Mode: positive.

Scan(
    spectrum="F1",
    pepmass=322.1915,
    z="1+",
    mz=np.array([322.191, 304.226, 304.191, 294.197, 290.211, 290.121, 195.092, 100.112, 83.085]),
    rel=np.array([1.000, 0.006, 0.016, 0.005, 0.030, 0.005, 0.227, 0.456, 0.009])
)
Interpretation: Tentative composition C20H24N3O+. (p = 0.87). Retention 406 s.

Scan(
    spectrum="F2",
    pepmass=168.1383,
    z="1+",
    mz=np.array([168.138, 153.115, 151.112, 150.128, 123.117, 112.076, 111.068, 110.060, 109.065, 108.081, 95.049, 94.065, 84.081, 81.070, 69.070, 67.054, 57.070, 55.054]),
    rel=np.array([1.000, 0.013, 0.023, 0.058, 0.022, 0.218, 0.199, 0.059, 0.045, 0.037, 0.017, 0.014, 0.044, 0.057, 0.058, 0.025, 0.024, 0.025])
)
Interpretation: Composition C10H18NO+; not identified further. (p = 1.00). Retention 403 s.

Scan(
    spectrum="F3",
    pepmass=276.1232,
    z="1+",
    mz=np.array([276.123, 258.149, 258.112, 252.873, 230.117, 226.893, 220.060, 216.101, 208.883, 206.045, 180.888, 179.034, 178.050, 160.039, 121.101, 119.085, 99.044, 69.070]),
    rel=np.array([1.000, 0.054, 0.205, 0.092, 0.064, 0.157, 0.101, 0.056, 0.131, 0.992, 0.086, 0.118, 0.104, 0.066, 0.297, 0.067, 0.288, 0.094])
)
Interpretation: Composition C15H18NO4+; not identified further. (p = 0.99). Retention 401 s.

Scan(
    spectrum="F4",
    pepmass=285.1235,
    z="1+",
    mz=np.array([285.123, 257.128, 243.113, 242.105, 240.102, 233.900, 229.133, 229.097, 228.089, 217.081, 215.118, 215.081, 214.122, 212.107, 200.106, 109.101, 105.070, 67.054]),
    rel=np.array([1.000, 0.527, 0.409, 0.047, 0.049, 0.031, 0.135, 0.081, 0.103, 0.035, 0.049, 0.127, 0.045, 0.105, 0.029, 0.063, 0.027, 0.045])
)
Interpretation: Composition C16H17N2O3+; not identified further. (p = 0.99). Retention 400 s.

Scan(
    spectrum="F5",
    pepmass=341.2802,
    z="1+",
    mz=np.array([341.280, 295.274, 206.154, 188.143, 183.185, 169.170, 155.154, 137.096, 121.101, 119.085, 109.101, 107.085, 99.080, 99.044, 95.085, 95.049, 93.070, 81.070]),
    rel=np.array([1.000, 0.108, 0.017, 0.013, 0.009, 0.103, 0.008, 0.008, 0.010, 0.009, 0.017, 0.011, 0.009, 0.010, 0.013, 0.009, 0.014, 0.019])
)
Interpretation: Tentative composition C19H37N2O3+. Another ion of the same compound would help confirm this. (p = 0.89). Retention 402 s.

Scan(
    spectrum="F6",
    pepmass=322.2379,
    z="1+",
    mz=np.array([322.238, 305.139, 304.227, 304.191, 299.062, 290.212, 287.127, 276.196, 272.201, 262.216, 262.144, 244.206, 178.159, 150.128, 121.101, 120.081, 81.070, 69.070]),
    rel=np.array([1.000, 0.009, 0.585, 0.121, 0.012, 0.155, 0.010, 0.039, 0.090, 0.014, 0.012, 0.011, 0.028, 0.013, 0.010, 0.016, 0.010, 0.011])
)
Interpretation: C19H32NO3+; most likely C19H31NO3 as [M+H]+. No structure assigned. (p = 0.85). Retention 402 s.
Chance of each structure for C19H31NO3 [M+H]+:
- Penicolinate D, COC(=O)c1ccc(CCCCCCCCCCC(C)O)cn1 (0.10)
- something else (0.90)

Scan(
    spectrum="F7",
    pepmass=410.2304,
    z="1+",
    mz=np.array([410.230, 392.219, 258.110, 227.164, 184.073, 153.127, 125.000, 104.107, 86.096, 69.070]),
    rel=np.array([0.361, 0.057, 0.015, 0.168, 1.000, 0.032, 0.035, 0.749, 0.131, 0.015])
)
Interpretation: Fragments are those of a lysophosphatidylcholine. Mass fits LPC 10:1, C18H36NO7P, as [M+H]+. Retention 406 s.

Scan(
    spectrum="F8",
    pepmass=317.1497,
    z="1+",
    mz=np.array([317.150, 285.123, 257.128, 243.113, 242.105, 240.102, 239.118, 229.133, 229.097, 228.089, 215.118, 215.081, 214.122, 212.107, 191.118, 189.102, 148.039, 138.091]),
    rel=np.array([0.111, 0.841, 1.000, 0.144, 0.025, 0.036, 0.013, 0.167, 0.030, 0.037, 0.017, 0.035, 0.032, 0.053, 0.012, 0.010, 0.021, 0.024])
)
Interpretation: Composition C17H21N2O4+; not identified further. (p = 0.99). Retention 400 s.

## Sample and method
MS platform: Orbitrap Fusion Lumos
Method: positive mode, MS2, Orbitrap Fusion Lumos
Material: algal extract
Title: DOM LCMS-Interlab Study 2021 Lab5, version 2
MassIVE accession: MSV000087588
